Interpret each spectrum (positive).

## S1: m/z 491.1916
m/z 81.034 [3], 85.029 [6] [C4H5O2+], 99.044 [3], 165.054 [7] [C9H9O3+], 283.096 [20] [C17H15O4+], 283.132 [17] [C18H19O3+], 311.127 [31] [C19H19O4+], 329.138 [100] [C19H21O5+], 353.137 [7] [C21H21O5+], 365.138 [3], 395.148 [4]
Ion C25H31O10+, likely [M+H]+ of C25H30O10; structure open. Eluted at 5.4 min.

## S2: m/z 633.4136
m/z 59.897 [4], 123.081 [5] [C8H11O+], 138.091 [22], 148.998 [5], 159.058 [5], 209.117 [22] [C12H17O3+], 238.056 [5], 244.048 [5], 253.196 [11] [C19H25+], 271.174 [6], 271.205 [18] [C19H27O+], 299.199 [25] [C20H27O2+], 302.194 [5], 317.211 [100] [C20H29O3+], 367.306 [5], 424.149 [8], 569.399 [10] [C39H53O3+ loss of CH2O2 + H2O], 596.459 [6], 615.402 [10] [C40H55O5+ loss of H2O]
Ion formula C40H57O6+; adduct and structure open. Eluted at 5.6 min.

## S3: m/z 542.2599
m/z 161.132 [3], 173.132 [5] [C13H17+], 211.147 [3], 217.122 [7] [C14H17O2+], 227.178 [3], 237.163 [3], 253.158 [11] [C18H21O+], 255.174 [11] [C18H23O+], 271.169 [20] [C18H23O2+], 273.184 [13] [C18H25O2+], 281.153 [4] [C19H21O2+], 299.164 [28] [C19H23O3+], 317.174 [100] [C19H25O4+], 345.169 [100] [C20H25O5+], 363.179 [37] [C20H27O6+]
Ion C26H40NO11+, likely [M+NH4]+ of C26H36O11; structure open. Eluted at 5.6 min.

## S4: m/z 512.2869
m/z 53.021 [5], 85.029 [5] [C4H5O2+], 107.085 [6] [C8H11+], 127.038 [6], 135.117 [5] [C10H15+], 145.050 [7] [C6H9O4+], 153.091 [8] [C9H13O2+], 168.934 [6], 187.111 [10] [C13H15O+], 241.193 [11], 269.188 [30], 287.199 [15] [C19H27O2+], 297.184 [55], 303.195 [11] [C19H27O3+], 315.195 [34] [C20H27O3+], 319.228 [13] [C20H31O3+], 333.205 [100] [C20H29O4+], 337.228 [12], 337.262 [11] [C20H35NO3+•], 383.929 [6]
Ion C26H42NO9+, likely [M+NH4]+ of C26H38O9; structure open. Likely class: Prenol lipids. Eluted at 5.7 min.

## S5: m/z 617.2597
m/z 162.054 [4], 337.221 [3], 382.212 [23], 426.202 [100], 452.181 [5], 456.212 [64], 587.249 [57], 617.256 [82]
No annotation. Eluted at 5.7 min.

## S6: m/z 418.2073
m/z 55.081 [5], 62.085 [6], 79.055 [41] [C6H7+], 85.029 [32] [C4H5O2+], 93.070 [97] [C7H9+], 97.029 [15] [C5H5O2+], 105.019 [30] [C3H5O4+], 107.086 [42] [C8H11+], 109.029 [13] [C6H5O2+], 127.039 [58] [C6H7O3+], 135.117 [100] [C10H15+], 145.049 [25] [C6H9O4+], 152.143 [15] [C10H18N+], 156.060 [6], 159.029 [15] [C6H7O5+], 231.050 [14] [C9H11O7+], 337.225 [8], 337.258 [13], 347.220 [11], 365.233 [14]
Ion C19H32NO9+, likely [M+NH4]+ of C19H28O9; structure open. Eluted at 5.7 min.

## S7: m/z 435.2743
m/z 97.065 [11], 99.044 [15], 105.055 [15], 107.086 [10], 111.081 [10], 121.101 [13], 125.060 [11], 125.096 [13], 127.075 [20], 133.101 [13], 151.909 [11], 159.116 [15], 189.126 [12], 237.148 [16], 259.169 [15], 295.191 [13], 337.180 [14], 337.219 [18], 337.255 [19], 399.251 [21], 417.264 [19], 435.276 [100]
No annotation. Eluted at 5.8 min.

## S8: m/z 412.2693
m/z 82.971 [5], 137.097 [16] [C9H13O+], 167.106 [64] [C10H15O2+], 241.194 [6], 251.107 [7], 257.190 [48], 285.184 [76] [C19H25O2+], 287.200 [16] [C19H27O2+], 303.195 [18] [C19H27O3+], 313.179 [6] [C20H25O3+ loss of C2H13NO3], 331.189 [100] [C20H27O4+ loss of C2H11NO2], 345.668 [6], 349.199 [72] [C20H29O5+ loss of C2H9NO], 353.172 [7], 367.213 [11], 371.184 [27]
Ion C22H38NO6+, likely [M+NH4]+ of C22H34O6; structure open. Eluted at 5.8 min.

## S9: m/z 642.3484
m/z 71.050 [43] [C4H7O+], 85.029 [100] [C4H5O2+], 111.044 [6] [C6H7O2+], 127.040 [5] [C6H7O3+], 129.054 [72] [C6H9O3+], 146.081 [4], 147.065 [30] [C6H11O4+], 164.092 [16] [C6H14NO4+], 189.127 [19] [C13H17O+], 213.127 [7] [C15H17O+], 253.195 [10] [C19H25+], 269.190 [4] [C19H25O+], 271.205 [71] [C19H27O+], 273.095 [4], 295.205 [11] [C21H27O+], 299.166 [4], 299.200 [78] [C20H27O2+], 309.116 [6] [C12H21O9+], 311.199 [6] [C21H27O2+], 317.211 [4], 323.200 [4] [C22H27O2+], 337.311 [5] [C22H41O2+], 337.345 [4] [C23H45O+], 341.212 [9] [C22H29O3+], 363.233 [4], 409.237 [22], 427.247 [15], 445.259 [4]
Ion C32H52NO12+, likely [M+NH4]+ of C32H48O12; structure open. Eluted at 5.8 min.

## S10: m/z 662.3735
m/z 85.029 [8] [C4H5O2+], 109.101 [4], 127.039 [4] [C6H7O3+], 145.049 [11] [C6H9O4+], 163.059 [4] [C6H11O5+], 175.147 [4], 188.143 [3], 257.226 [100] [C19H29+], 285.221 [8] [C20H29O+], 303.231 [62] [C20H31O2+], 337.227 [4], 337.261 [5], 337.294 [3], 403.984 [3], 430.966 [3], 662.383 [5]
Ion C32H56NO13+, likely [M+NH4]+ of C32H52O13; structure open. Eluted at 5.9 min.

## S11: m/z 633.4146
m/z 109.101 [4] [C8H13+], 123.117 [5] [C9H15+], 193.122 [4], 209.117 [28] [C12H17O3+], 211.148 [4] [C16H19+], 253.195 [13] [C19H25+], 257.151 [4], 271.205 [16] [C19H27O+], 299.201 [16] [C20H27O2+], 317.211 [100] [C20H29O3+], 343.226 [6] [C22H31O3+], 357.241 [6] [C23H33O3+], 551.391 [5], 569.400 [27] [C39H53O3+ loss of CH2O2 + H2O], 587.412 [6] [C39H55O4+ loss of CH2O2], 597.392 [7] [C40H53O4+ loss of 2 H2O], 615.404 [27] [C40H55O5+ loss of H2O], 633.423 [22]
Ion formula C40H57O6+; adduct and structure open. Eluted at 6.0 min.

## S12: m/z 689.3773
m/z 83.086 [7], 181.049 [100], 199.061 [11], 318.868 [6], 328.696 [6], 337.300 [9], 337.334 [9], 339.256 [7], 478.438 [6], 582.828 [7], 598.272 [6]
Not annotated. Eluted at 6.0 min.

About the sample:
Species: Wollemia nobilis
Acquired on: Orbitrap Fusion
Sample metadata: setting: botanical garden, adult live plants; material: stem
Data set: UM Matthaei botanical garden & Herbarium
Tags: Plant peptides
